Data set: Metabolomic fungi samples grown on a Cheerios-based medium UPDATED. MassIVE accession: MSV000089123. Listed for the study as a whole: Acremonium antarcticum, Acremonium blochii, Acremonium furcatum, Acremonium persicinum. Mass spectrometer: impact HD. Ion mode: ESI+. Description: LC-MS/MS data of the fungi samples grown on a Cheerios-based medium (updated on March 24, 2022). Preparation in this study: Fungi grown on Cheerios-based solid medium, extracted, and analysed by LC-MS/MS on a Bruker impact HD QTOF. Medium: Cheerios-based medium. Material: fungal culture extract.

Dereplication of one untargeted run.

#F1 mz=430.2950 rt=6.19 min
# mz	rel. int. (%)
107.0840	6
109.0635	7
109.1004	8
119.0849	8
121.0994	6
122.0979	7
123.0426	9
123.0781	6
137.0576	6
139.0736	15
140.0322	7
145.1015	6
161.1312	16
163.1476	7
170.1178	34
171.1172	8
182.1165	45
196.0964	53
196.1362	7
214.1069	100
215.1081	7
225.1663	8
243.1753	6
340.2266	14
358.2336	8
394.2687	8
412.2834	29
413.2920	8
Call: C26H39NO4, [M+H]+: CCC(C)c1c(O)c(C(=O)C2C3C(C)CC(C)CC3C=CC2C2(C)OC2C)c(O)n1C or an isomer (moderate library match).
Annotated peaks: 107.0840 C8H11+; 119.0849 C9H11+; 145.1015 C11H13+; 161.1312 C12H17+; 163.1476 C12H19+; 170.1178 C9H16NO2+; 171.1172 C13H15+; 182.1165 C10H16NO2+; 196.0964 C10H14NO3+; 214.1069 C10H16NO4+; 243.1753 C17H23O+ loss of C9H17NO3; 340.2266 C22H30NO2+ loss of C4H10O2; 412.2834 C26H38NO3+ loss of H2O

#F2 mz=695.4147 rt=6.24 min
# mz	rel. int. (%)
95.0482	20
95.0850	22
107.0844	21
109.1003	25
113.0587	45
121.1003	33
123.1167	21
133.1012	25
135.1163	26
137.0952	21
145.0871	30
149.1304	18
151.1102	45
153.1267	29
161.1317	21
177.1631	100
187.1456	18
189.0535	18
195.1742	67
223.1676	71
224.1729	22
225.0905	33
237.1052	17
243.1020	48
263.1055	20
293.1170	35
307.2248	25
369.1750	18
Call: Composition C41H59O9+; not identified further.
Annotated peaks: 95.0482 C6H7O+; 95.0850 C7H11+; 107.0844 C8H11+; 109.1003 C8H13+; 113.0587 C6H9O2+; 121.1003 C9H13+; 123.1167 C9H15+; 133.1012 C10H13+; 135.1163 C10H15+; 137.0952 C9H13O+; 151.1102 C10H15O+; 153.1267 C10H17O+; 161.1317 C12H17+; 177.1631 C13H21+; 189.0535 C11H9O3+; 195.1742 C13H23O+; 223.1676 C14H23O2+; 225.0905 C15H13O2+; 243.1020 C15H15O3+; 263.1055 C18H15O2+; 293.1170 C19H17O3+; 307.2248 C19H31O3+

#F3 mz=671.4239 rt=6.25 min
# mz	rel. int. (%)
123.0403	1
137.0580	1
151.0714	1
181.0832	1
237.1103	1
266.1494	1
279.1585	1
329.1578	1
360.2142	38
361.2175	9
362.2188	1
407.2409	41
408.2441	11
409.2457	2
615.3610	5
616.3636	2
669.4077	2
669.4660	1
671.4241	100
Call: Unknown.

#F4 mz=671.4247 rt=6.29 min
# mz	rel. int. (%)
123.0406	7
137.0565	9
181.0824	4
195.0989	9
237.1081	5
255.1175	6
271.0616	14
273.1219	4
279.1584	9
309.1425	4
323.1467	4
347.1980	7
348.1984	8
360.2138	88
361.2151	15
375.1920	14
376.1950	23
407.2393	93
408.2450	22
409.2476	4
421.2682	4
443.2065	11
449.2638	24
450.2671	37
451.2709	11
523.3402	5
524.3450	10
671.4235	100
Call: Unknown.

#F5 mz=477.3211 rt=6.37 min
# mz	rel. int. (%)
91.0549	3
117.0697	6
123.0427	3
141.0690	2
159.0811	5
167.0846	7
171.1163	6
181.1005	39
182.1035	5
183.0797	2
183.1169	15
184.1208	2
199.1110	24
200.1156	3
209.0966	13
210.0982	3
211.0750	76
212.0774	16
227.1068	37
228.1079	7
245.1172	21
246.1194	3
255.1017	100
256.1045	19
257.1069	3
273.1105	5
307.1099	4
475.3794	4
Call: C28H45O6+; most likely C28H44O6 as [M+H]+. No structure assigned.
Annotated peaks: 117.0697 C9H9+; 159.0811 C11H11O+; 167.0846 C13H11+; 171.1163 C13H15+; 181.1005 C14H13+; 183.1169 C14H15+; 199.1110 C14H15O+; 209.0966 C15H13O+; 211.0750 C14H11O2+; 227.1068 C15H15O2+; 245.1172 C15H17O3+; 255.1017 C16H15O3+
